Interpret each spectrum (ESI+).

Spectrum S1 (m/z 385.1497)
  109.065=36 C7H9O+
  167.071=39 C9H11O3+
  173.096=53 C12H13O+
  175.076=34 C11H11O2+
  177.091=38 C11H13O2+
  189.091=51 C12H13O2+
  191.107=34 C12H15O2+
  201.091=51 C13H13O2+
  203.107=43 C13H15O2+
  205.086=37 C12H13O3+
  215.107=46 C14H15O2+
  217.086=37 C13H13O3+
  217.123=34 C14H17O2+
  219.102=39 C13H15O3+
  229.123=46 C15H17O2+
  233.117=35 C14H17O3+
  243.102=53 C15H15O3+
  247.095=36
  257.117=48 C16H17O3+
  261.112=58 C15H17O4+
  271.097=45 C16H15O4+
  275.092=39 C15H15O5+
  275.128=67 C16H19O4+
  285.112=42 C17H17O4+
  289.107=64 C16H17O5+ (C2H8O4 lost)
  303.123=100 C17H19O5+ (CH6O4 lost)
  307.118=48 C16H19O6+ (C2H6O3 lost)
  321.097=47 C16H17O7+ (C2H8O2 lost)
  321.134=94 C17H21O6+ (CH2O2 + H2O lost)
  331.118=50 C18H19O6+ (3 H2O lost)
  339.146=44
  349.129=100 C18H21O7+ (2 H2O lost)
  350.129=47
  353.131=39
  367.138=86
  368.139=36
ID: C18H25O9+; most likely C18H24O9 as [M+H]+. No structure assigned. Retention 4.4 min.

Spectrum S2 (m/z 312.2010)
  83.049=4
  85.029=3
  87.044=100 C4H7O2+
  89.060=6 C4H9O2+
  111.044=5 C6H7O2+
  117.055=4
  129.055=3
  131.070=8 C6H11O3+
  143.070=5 C7H11O3+
  157.086=4
  161.081=3
  175.097=28
  203.091=5
  220.096=2
  234.076=2
  248.092=3
  248.126=3
  262.070=2
  263.149=8 C12H23O6+ (CH7NO lost)
  266.102=4
  266.139=2
  276.125=3
  277.108=2
  280.081=4
  280.118=4
  280.176=4
  294.098=9
  294.134=6
  294.170=2
  295.120=3
  312.203=11 C13H30NO7+ precursor
ID: C13H30NO7+; most likely C13H26O7 as [M+NH4]+. No structure assigned. Retention 4.0 min.

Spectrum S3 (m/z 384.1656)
  215.107=18 C14H15O2+
  243.102=23 C15H15O3+
  257.117=32 C16H17O3+
  264.125=18
  274.110=22
  275.128=23 C16H19O4+
  285.112=27 C17H17O4+ (CH9NO4 lost)
  285.149=18
  288.126=19
  292.121=22
  302.105=20
  302.143=17
  303.122=60 C17H19O5+ (CH7NO3 lost)
  306.101=24
  306.133=24 C16H20NO5+ (C2H6O3 lost)
  307.120=18
  313.107=21 C18H17O5+ (H9NO3 lost)
  320.116=34
  320.151=22
  321.134=52 C17H21O6+ (CH5NO2 lost)
  324.110=17
  324.145=18 C16H22NO6+ (C2H4O2 lost)
  331.117=50 C18H19O6+ (2 H2O + NH3 lost)
  331.155=27
  334.092=19
  334.125=20
  338.127=26
  348.109=21
  348.149=28
  349.129=100 C18H21O7+ (H2O + NH3 lost)
  349.166=33
  352.142=27
  366.114=41
  366.158=40
  367.140=78 C18H23O8+ (NH3 lost)
  384.165=56 C18H26NO8+ precursor
ID: The ion is C18H26NO8+. Retention 4.3 min.

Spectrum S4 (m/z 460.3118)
  87.044=6 C4H7O2+
  89.060=100 C4H9O2+
  131.071=3
  133.086=88 C6H13O3+
  177.112=31 C8H17O4+
  221.139=6 C10H21O5+
  273.114=2
  283.176=2
  319.118=2
  327.201=4 C14H31O8+
  343.119=3
  347.114=2
  361.128=4
  365.123=2
  371.227=4 C16H35O9+ (C4H11NO lost)
  379.102=2
  379.140=3
  389.123=2
  407.135=5
  415.254=45 C18H39O10+ (C2H7N lost)
  425.148=7
  442.162=3
  443.154=3
  447.349=3
  460.311=14 C20H46NO10+ precursor
ID: C20H46NO10+; most likely C20H42O10 as [M+NH4]+. No structure assigned. Retention 3.9 min.

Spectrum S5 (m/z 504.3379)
  87.044=8 C4H7O2+
  89.060=100 C4H9O2+
  95.049=3
  131.071=4
  133.086=85 C6H13O3+
  177.112=30 C8H17O4+
  178.086=21 C10H12NO2+
  221.139=7 C10H21O5+
  283.175=3
  327.202=3
  371.230=3
  415.254=3
  447.350=3
  459.281=34 C20H43O11+ (C2H7N lost)
  504.344=9 C22H50NO11+ precursor
ID: The ion is C22H50NO11+. Retention 4.1 min.

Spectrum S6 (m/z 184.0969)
  96.081=2
  110.060=8 C6H8NO+ (C3H6O2 lost)
  122.097=3
  124.076=100 C7H10NO+ (C2H4O2 lost)
  138.091=25 C8H12NO+ (CH2O2 lost)
  152.070=2
  166.086=27 C9H12NO2+ (H2O lost)
  166.123=9
  184.097=66 C9H14NO3+ precursor
ID: The ion is C9H14NO3+. Retention 4.1 min.

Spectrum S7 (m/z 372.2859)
  89.060=10
  96.081=4 C6H10N+
  114.091=31 C6H12NO+
  129.091=5 C7H13O2+
  133.086=7
  146.118=11 C7H16NO2+
  177.091=2 C11H13O2+
  209.165=4 C12H21N2O+
  227.176=8 C12H23N2O2+
  231.102=4
  242.175=32 C13H24NO3+
  245.116=3
  259.202=24 C13H27N2O3+
  263.128=3
  266.102=2
  273.113=4
  277.108=3
  291.123=7
  294.098=2
  295.114=2
  301.107=3
  305.101=2
  308.116=2
  309.134=7
  319.118=7
  319.154=3
  323.113=3
  337.092=3
  337.128=14
  337.165=3
  340.258=2
  354.115=3
  354.274=5
  355.140=9
  355.262=12
  372.287=100 C19H38N3O4+ precursor
ID: C19H38N3O4+; most likely C19H37N3O4 as [M+H]+. No structure assigned. Retention 4.3 min.
Structure candidates for C19H37N3O4 [M+H]+, most likely first: 0.16 COC(=O)CCCCCNC(=O)CCCCCNC(=O)CCCCCN (in silico); 0.84 other

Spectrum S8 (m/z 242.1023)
  122.060=3
  124.076=6 C7H10NO+
  136.076=4 C8H10NO+
  138.091=3
  150.055=3
  154.086=2
  164.071=8 C9H10NO2+ (C2H6O3 lost)
  166.086=3
  168.066=2
  182.081=21 C9H12NO3+ (C2H4O2 lost)
  192.066=24 C10H10NO3+ (CH6O2 lost)
  196.096=4
  210.076=100 C10H12NO4+ (CH4O lost)
  224.091=5 C11H14NO4+ (H2O lost)
  224.164=2
  242.102=8 C11H16NO5+ precursor
ID: C11H16NO5+; most likely C11H15NO5 as [M+H]+. No structure assigned. Retention 3.9 min.

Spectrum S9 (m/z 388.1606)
  87.044=33 C4H7O2+
  89.060=19 C4H9O2+
  103.039=41 C4H7O3+
  117.055=100 C5H9O3+
  118.058=39
  119.059=35
  161.097=15 C11H13O+
  201.091=16 C13H13O2+
  203.107=14 C13H15O2+
  205.086=18 C12H13O3+
  219.102=23 C13H15O3+
  229.087=14 C14H13O3+
  231.103=14 C14H15O3+
  247.098=24 C14H15O4+
  261.112=25 C15H17O4+
  265.107=15 C14H17O5+
  275.092=24 C15H15O5+
  279.123=23 C15H19O5+
  289.107=27 C16H17O5+ (CH9NO4 lost)
  289.143=19
  293.102=36 C15H17O6+ (C2H9NO3 lost)
  293.138=16 C16H21O5+ (CH5NO4 lost)
  307.117=56 C16H19O6+ (CH7NO3 lost)
  307.153=18
  311.111=20
  317.102=15 C17H17O6+ (H9NO3 lost)
  317.138=18
  321.097=16 C16H17O7+ (CH9NO2 lost)
  325.128=46 C16H21O7+ (CH5NO2 lost)
  335.113=48 C17H19O7+ (2 H2O + NH3 lost)
  335.150=31
  339.108=18 C16H19O8+ (CH7NO lost)
  353.124=83 C17H21O8+ (H2O + NH3 lost)
  353.161=24
  371.133=38 C17H23O9+ (NH3 lost)
  388.165=34
ID: C17H26NO9+; most likely C17H22O9 as [M+NH4]+. No structure assigned. Retention 4.2 min.

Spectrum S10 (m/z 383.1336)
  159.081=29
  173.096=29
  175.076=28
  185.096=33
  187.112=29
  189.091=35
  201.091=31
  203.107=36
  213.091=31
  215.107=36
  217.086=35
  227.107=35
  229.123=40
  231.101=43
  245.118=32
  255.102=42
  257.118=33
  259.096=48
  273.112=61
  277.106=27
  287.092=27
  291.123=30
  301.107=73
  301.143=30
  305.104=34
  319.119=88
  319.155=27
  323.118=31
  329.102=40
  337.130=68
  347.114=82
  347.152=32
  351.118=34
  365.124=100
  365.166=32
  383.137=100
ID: No annotation. Retention 3.8 min.

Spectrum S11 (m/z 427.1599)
  83.049=32 C5H7O+
  109.065=38 C7H9O+
  159.081=33 C11H11O+
  173.096=40 C12H13O+
  179.071=35 C10H11O3+
  185.096=33 C13H13O+
  189.091=32 C12H13O2+
  201.092=40 C13H13O2+
  213.091=31 C14H13O2+
  215.107=44 C14H15O2+
  227.107=35 C15H15O2+
  229.086=32 C14H13O3+
  229.122=39 C15H17O2+
  239.109=34
  243.101=48 C15H15O3+
  245.117=33 C15H17O3+
  257.117=44 C16H17O3+
  285.112=49 C17H17O4+
  289.108=39 C16H17O5+
  299.127=60 C18H19O4+
  303.124=37 C17H19O5+
  317.109=36
  317.137=44
  327.123=50 C19H19O5+
  331.119=46 C18H19O6+ (C2H8O4 lost)
  335.114=34 C17H19O7+ (C3H8O3 lost)
  345.134=100 C19H21O6+ (CH6O4 lost)
  349.130=35
  363.104=58
  363.148=67
  373.128=48 C20H21O7+ (3 H2O lost)
  391.141=80
  395.144=32
  409.112=36
  409.156=69
  427.156=45 C20H27O10+ precursor
ID: C20H27O10+; most likely C20H26O10 as [M+H]+. No structure assigned. Retention 4.2 min.

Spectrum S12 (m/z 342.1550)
  80.050=82 C5H6N+
  83.049=34 C5H7O+
  84.081=26 C5H10N+
  87.044=47 C4H7O2+
  98.060=51 C5H8NO+
  117.055=57 C5H9O3+
  125.060=25 C7H9O2+
  126.091=21 C7H12NO+
  160.076=26 C10H10NO+
  182.049=17
  183.078=17
  210.113=19 C11H16NO3+
  232.110=21 C14H16O3+•
  233.117=28 C14H17O3+
  243.101=20
  250.105=18
  251.102=21
  261.112=32 C15H17O4+ (CH7NO3 lost)
  264.089=22
  264.133=24
  265.119=27
  278.104=28
  278.140=19
  279.123=47 C15H19O5+ (CH5NO2 lost)
  282.134=100 C14H20NO5+ (C2H4O2 lost)
  289.107=38 C16H17O5+ (2 H2O + NH3 lost)
  292.120=19
  300.155=29
  306.099=23
  306.138=26
  307.081=19
  307.118=78 C16H19O6+ (H2O + NH3 lost)
  310.129=28 C15H20NO6+ (CH4O lost)
  324.109=31
  324.152=85
  325.126=65
ID: The ion is C16H24NO7+. Retention 4.0 min.

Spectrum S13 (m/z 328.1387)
  119.085=16 C9H11+
  140.107=100 C8H14NO+
  145.102=13 C11H13+
  153.018=16 C7H5O4+
  161.096=19 C11H13O+
  171.029=15 C7H7O5+
  177.091=16 C11H13O2+
  191.107=14 C12H15O2+
  201.091=15 C13H13O2+
  205.087=20
  208.097=15 C11H14NO3+
  219.102=17 C13H15O3+
  229.123=15
  232.096=16
  233.081=19 C13H13O4+ (C2H9NO3 lost)
  236.092=15 C12H14NO4+ (C3H8O3 lost)
  240.124=16 C12H18NO4+ (C3H4O3 lost)
  247.097=29 C14H15O4+ (CH7NO3 lost)
  247.134=18
  250.107=37 C13H16NO4+ (C2H6O3 lost)
  254.101=14
  264.124=23 C14H18NO4+ (CH2O2 + H2O lost)
  265.107=40 C14H17O5+ (CH5NO2 lost)
  268.118=28 C13H18NO5+ (C2H4O2 lost)
  275.094=24
  275.125=22
  278.102=31 C14H16NO5+ (CH6O2 lost)
  282.134=27 C14H20NO5+ (CH2O2 lost)
  292.120=27
  293.102=63 C15H17O6+ (H2O + NH3 lost)
  293.138=39
  296.113=51 C14H18NO6+ (CH4O lost)
  310.129=69 C15H20NO6+ (H2O lost)
  311.112=62 C15H19O7+ (NH3 lost)
  311.149=32
  328.139=66 C15H22NO7+ precursor
ID: The ion is C15H22NO7+. Retention 4.3 min.

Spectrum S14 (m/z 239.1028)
  105.070=2 C8H9+
  107.086=2 C8H11+
  109.065=1 C7H9O+
  119.086=2 C9H11+
  123.081=1 C8H11O+
  133.065=2 C9H9O+
  133.076=2 C8H9N2+
  133.101=2 C10H13+
  134.084=1
  135.081=2 C9H11O+
  137.061=1 C8H9O2+
  138.091=1 C8H12NO+
  147.055=2 C8H7N2O+ (C3H8O3 lost)
  147.081=2 C10H11O+ (CH4N2O3 lost)
  151.076=2 C9H11O2+ (C2H4N2O2 lost)
  161.071=22 C9H9N2O+ (C2H6O3 lost)
  161.094=2
  165.091=2 C10H13O2+ (CH2N2O2 lost)
  175.075=1
  175.112=2
  179.070=2 C10H11O3+ (CH4N2O lost)
  179.082=7 C9H11N2O2+ (C2H4O2 lost)
  179.105=3
  180.089=4 C9H12N2O2+•
  181.099=1
  189.067=4 C10H9N2O2+ (CH6O2 lost)
  193.085=3
  193.101=4
  193.121=2
  194.104=2
  203.107=2
  207.077=10 C10H11N2O3+ (CH4O lost)
  207.114=2
  221.093=10 C11H13N2O3+ (H2O lost)
  221.118=3
  239.103=100 C11H15N2O4+ precursor
ID: C11H15N2O4+; most likely C11H14N2O4 as [M+H]+. No structure assigned. Retention 4.3 min.
Structure candidates for C11H14N2O4 [M+H]+, most likely first: 0.17 3-[5-(3-methoxy-3-oxopropyl)pyrazin-2-yl]propanoic acid, COC(=O)CCc1cnc(CCC(=O)O)cn1; 0.83 other

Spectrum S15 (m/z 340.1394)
  124.076=5 C7H10NO+
  162.091=16 C10H12NO+
  173.097=6 C12H13O+
  183.065=6 C9H11O4+
  206.081=29 C11H12NO3+
  208.119=8
  213.074=5
  216.102=6 C13H14NO2+
  220.097=6 C12H14NO3+
  234.113=8 C13H16NO3+
  244.098=7 C14H14NO3+ (C2H8O4 lost)
  248.092=67 C13H14NO4+ (C3H8O3 lost)
  250.130=5
  262.108=16 C14H16NO4+ (C2H6O3 lost)
  266.102=100 C13H16NO5+ (C3H6O2 lost)
  276.090=5
  276.126=13
  276.161=5
  277.107=6 C15H17O5+ (CH5NO2 lost)
  280.116=18
  287.126=6
  290.102=13 C15H16NO5+ (CH6O2 lost)
  294.135=12 C15H20NO5+ (CH2O2 lost)
  294.170=16
  304.120=12
  305.102=9 C16H17O6+ (H2O + NH3 lost)
  305.138=9
  308.113=24 C15H18NO6+ (CH4O lost)
  308.151=6
  322.093=5
  322.130=36 C16H20NO6+ (H2O lost)
  322.166=11
  322.202=6
  323.112=8 C16H19O7+ (NH3 lost)
  323.150=10
  340.141=47 C16H22NO7+ precursor
ID: C16H22NO7+; most likely C16H21NO7 as [M+H]+. No structure assigned. Retention 4.3 min.

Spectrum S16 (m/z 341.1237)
  109.065=32 C7H9O+
  119.086=31 C9H11+
  145.101=32 C11H13+
  147.081=36 C10H11O+
  159.080=32 C11H11O+
  161.097=37 C11H13O+
  163.075=29 C10H11O2+
  173.096=37 C12H13O+
  175.076=37 C11H11O2+
  175.112=28 C12H15O+
  177.091=30 C11H13O2+
  187.112=41 C13H15O+
  189.091=55 C12H13O2+
  191.107=34 C12H15O2+
  203.107=45 C13H15O2+
  215.107=33 C14H15O2+
  217.086=47 C13H13O3+
  231.102=62 C14H15O3+
  233.117=35 C14H17O3+
  235.096=42
  249.112=48 C14H17O4+ (C2H4O4 lost)
  259.096=62 C15H15O4+ (CH6O4 lost)
  259.133=39
  263.093=37
  277.107=100 C15H17O5+ (CH2O2 + H2O lost)
  277.144=28
  287.128=35
  295.116=60
  305.102=58 C16H17O6+ (2 H2O lost)
  305.138=45
  309.108=48
  309.144=29
  323.114=91 C16H19O7+ (H2O lost)
  323.153=41
  324.146=36
  341.122=72 C16H21O8+ precursor
ID: C16H21O8+; most likely C16H20O8 as [M+H]+. No structure assigned. Retention 4.2 min.

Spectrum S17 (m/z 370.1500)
  75.044=34 C3H7O2+
  83.049=18 C5H7O+
  99.044=40 C5H7O2+
  111.044=65 C6H7O2+
  115.076=27 C6H11O2+
  117.055=24 C5H9O3+
  143.070=100 C7H11O3+
  175.097=25 C8H15O4+
  203.106=20 C13H15O2+
  229.087=17 C14H13O3+
  243.103=20 C15H15O3+
  261.112=21 C15H17O4+
  271.097=20 C16H15O4+ (CH9NO4 lost)
  271.131=20
  278.104=20
  288.127=21
  289.107=38 C16H17O5+ (CH7NO3 lost)
  289.143=31
  292.083=17
  292.120=22
  306.102=17
  306.137=32
  307.117=43 C16H19O6+ (CH5NO2 lost)
  310.130=23 C15H20NO6+ (C2H4O2 lost)
  317.102=27 C17H17O6+ (2 H2O + NH3 lost)
  317.139=47
  320.114=28 C16H18NO6+ (CH6O2 lost)
  334.131=31
  335.112=76 C17H19O7+ (H2O + NH3 lost)
  335.149=57
  338.124=36 C16H20NO7+ (CH4O lost)
  352.140=64 C17H22NO7+ (H2O lost)
  352.178=18
  353.124=72 C17H21O8+ (NH3 lost)
  353.161=45
  370.151=56 C17H24NO8+ precursor
ID: The ion is C17H24NO8+. Retention 4.3 min.

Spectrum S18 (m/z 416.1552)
  87.044=10 C4H7O2+
  89.060=100 C4H9O2+
  90.063=27
  103.039=61 C4H7O3+
  133.086=58 C6H13O3+
  134.089=27
  147.065=8 C6H11O4+
  177.112=10 C8H17O4+
  203.107=9 C13H15O2+
  215.106=10 C14H15O2+
  229.087=10
  243.102=10 C15H15O3+
  245.117=8 C15H17O3+
  257.118=8 C16H17O3+
  271.096=11 C16H15O4+
  273.112=9 C16H17O4+
  275.092=11 C15H15O5+
  289.107=12 C16H17O5+
  303.086=8 C16H15O6+
  307.118=9 C16H19O6+
  317.102=17 C17H17O6+ (CH9NO4 lost)
  317.139=16
  318.280=13
  321.097=13 C16H17O7+ (C2H9NO3 lost)
  335.113=27 C17H19O7+ (CH7NO3 lost)
  335.149=10
  345.097=7 C18H17O7+ (H9NO3 lost)
  345.134=17
  353.123=23 C17H21O8+ (CH5NO2 lost)
  363.107=24 C18H19O8+ (2 H2O + NH3 lost)
  363.146=22
  381.115=44
  381.156=17
  398.169=8
  399.123=22
  416.159=8 C18H26NO10+ precursor
ID: C18H26NO10+; most likely C18H22O10 as [M+NH4]+. No structure assigned. Retention 3.9 min.

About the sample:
Source given for the study: environmental samples
Acquired on: Q-Exactive
Preparation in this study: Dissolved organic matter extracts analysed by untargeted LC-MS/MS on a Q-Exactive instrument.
Method: Q-Exactive LC-MS/MS
Material: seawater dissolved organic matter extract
Dataset: DOM Scripps Pier - 02162016
Repository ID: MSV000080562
